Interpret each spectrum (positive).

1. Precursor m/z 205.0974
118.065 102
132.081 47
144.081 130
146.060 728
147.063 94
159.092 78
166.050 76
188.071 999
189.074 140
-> Putatively Tryptophan (C11H12N2O2, [M+H]+): NC(Cc1c[nH]c2ccccc12)C(=O)O The spectrum does not separate it from O=C(O)CNCc1c[nH]c2ccccc12. Retention 1.1 min.

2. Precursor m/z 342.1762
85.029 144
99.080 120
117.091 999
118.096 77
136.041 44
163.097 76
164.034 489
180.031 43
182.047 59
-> Composition C13H28NO9+; not identified further. Class: Fatty Acyls. Retention 1.0 min.

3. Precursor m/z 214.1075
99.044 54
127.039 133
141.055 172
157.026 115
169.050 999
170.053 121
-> Composition C10H16NO4+; not identified further. Retention 1.4 min.
Ranked candidates for C10H12O4 [M+NH4]+: Maltyl isobutyrate, Cc1occc(=O)c1OC(=O)C(C)C: 22%; something else: 78%

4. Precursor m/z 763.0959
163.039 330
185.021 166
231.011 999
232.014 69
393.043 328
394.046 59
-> Composition C30H28NaO22+; not identified further. Retention 1.6 min.
Ranked candidates for C15H14O11 [2M+Na]+: 2-O-Caffeoylhydroxycitric acid, O=C(O)CC(O)(C(=O)O)C(OC(=O)C=Cc1ccc(O)c(O)c1)C(=O)O: 30%; something else: 70%

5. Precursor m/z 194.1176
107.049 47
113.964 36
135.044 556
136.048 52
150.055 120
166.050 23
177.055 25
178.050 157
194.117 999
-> Composition C11H16NO2+; not identified further. Retention 1.7 min.

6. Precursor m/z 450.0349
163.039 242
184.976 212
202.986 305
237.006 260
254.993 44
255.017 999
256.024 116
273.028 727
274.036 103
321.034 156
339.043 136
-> No confident match or formula. Retention 1.5 min.

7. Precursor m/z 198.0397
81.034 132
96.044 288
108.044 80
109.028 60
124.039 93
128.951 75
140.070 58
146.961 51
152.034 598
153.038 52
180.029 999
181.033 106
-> Composition C8H8NO5+; not identified further. Retention 0.8 min.

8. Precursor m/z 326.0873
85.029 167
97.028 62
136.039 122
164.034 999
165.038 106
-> Ion C14H16NO8+, likely [M+H]+ of C14H15NO8; structure open. Retention 1.2 min.
Ranked candidates: DIBOA + O-Hex, O=C1C(OC2OC(CO)C(O)C(O)C2O)Oc2ccccc2N1O as [M+H-H2O]+: 6%; O=C1Nc2c(OC3OC(CO)C(O)C(O)C3O)cccc2C1=O as [M+H]+ (in silico): 4%; O=C1Nc2ccc(OC3OC(CO)C(O)C(O)C3O)cc2C1=O as [M+H]+ (in silico): 3%; something else: 87%

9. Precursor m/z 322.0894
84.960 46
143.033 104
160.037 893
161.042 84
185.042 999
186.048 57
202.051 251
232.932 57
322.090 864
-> Ion C13H17NNaO7+, likely [M+Na]+ of C13H17NO7; structure open. Retention 1.3 min.
Ranked candidates for C13H17NO7 [M+Na]+: anthraniloyl-O-glucose, Nc1ccccc1C(=O)OC1OC(CO)C(O)C(O)C1O: 36%; O=C(O)c1ccccc1NC1OC(CO)C(O)C(O)C1O: 7%; something else: 57%

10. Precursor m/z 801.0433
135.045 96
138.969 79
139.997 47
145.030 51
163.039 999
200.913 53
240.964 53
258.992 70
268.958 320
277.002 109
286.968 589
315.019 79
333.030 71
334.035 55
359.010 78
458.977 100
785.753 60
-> Unassigned. Retention 1.6 min.

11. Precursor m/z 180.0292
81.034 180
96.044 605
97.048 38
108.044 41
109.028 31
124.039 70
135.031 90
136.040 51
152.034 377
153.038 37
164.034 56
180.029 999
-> Composition C8H6NO4+; not identified further. Retention 0.8 min.
Ranked candidates for C8H5NO4 [M+H]+: 7-hydroxy-4H-1,4-benzoxazine-2,3-dione, O=c1[nH]c2ccc(O)cc2oc1=O: 28%; something else: 72%

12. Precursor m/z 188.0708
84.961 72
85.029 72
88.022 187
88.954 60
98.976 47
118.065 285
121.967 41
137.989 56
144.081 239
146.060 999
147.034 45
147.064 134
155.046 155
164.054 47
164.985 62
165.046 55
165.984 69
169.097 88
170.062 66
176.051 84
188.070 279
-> Composition C11H10NO2+; not identified further. Retention 1.0 min.

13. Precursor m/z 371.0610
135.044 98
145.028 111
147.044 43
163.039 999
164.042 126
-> Ion C15H15O11+, likely [M+H]+ of C15H14O11; structure open. Retention 1.6 min.
Ranked candidates for C15H14O11 [M+H]+: 2-O-Caffeoylhydroxycitric acid, O=C(O)CC(O)(C(=O)O)C(OC(=O)C=Cc1ccc(O)c(O)c1)C(=O)O: 17%; something else: 83%

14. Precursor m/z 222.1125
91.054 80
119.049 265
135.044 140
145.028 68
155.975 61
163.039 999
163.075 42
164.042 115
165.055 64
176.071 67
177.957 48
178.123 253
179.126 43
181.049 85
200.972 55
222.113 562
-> Composition C12H16NO3+; not identified further. Retention 1.6 min.

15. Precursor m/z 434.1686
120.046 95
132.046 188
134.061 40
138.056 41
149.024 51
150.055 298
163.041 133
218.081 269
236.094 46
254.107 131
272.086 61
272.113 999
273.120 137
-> Ion C18H28NO11+, likely [M+H]+ of C18H27NO11; structure open. Retention 1.1 min.
Ranked candidates for C18H27NO11 [M+H]+: O=C(O)c1ccccc1NCC(O)C(OC1OC(CO)C(O)C(O)C1O)C(O)CO (in silico): 11%; O=C(O)c1ccccc1NCC(O)C(O)C(O)COC1OC(CO)C(O)C(O)C1O (in silico): 6%; O=C(O)c1ccccc1NCC(O)C(O)C(CO)OC1OC(CO)C(O)C(O)C1O (in silico): 3%; something else: 80%

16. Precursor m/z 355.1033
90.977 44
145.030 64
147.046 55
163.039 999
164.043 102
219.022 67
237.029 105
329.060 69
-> Level 2: Chlorogenic Acid | C16H18O9 | [M+H]+ | O=C(C=Cc1ccc(O)c(O)c1)OC1CC(O)(C(=O)O)CC(O)C1O Could also be Cryptochlorogenic acid (O=C(C=Cc1ccc(O)c(O)c1)OC1C(O)CC(O)(C(=O)O)CC1O). Retention 1.2 min.

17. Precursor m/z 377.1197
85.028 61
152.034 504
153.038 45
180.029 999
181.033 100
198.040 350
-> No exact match. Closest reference: HMBOA + O-Hex, COc1ccc2c(c1)OC(OC1OC(CO)C(O)C(O)C1O)C(=O)N2 ([M+NH4]+ 375.1398), shifted by +1.9793 (+O -CH2). Likely C14H17NO10, observed as [M+NH4]+. The scaffold is a hypothesis. Retention 0.8 min.

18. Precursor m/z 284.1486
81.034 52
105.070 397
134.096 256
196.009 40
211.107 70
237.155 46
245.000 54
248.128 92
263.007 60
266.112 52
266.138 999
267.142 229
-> Ion C14H22NO5+, likely [M+H]+ of C14H21NO5; structure open. Retention 0.7 min.
Ranked candidates for C14H21NO5 [M+H]+: 3,4,5,6-tetrahydroxy-2-(2-phenylethylamino)hexanal, O=CC(NCCc1ccccc1)C(O)C(O)C(O)CO: 14%; OCC1OC(O)(CNCCc2ccccc2)C(O)C1O (in silico): 5%; OC1COC(O)(CNCCc2ccccc2)C(O)C1O (in silico): 5%; OCC1(O)OC(CNCCc2ccccc2)C(O)C1O: 3%; something else: 73%

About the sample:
Organism: Zea mays with Bacillus subtilis
Instrument: Q-Exactive
Preparation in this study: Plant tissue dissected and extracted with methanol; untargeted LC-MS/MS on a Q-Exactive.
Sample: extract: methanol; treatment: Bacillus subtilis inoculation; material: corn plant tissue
Project: Corn-Bacillus Interaction V
Keywords: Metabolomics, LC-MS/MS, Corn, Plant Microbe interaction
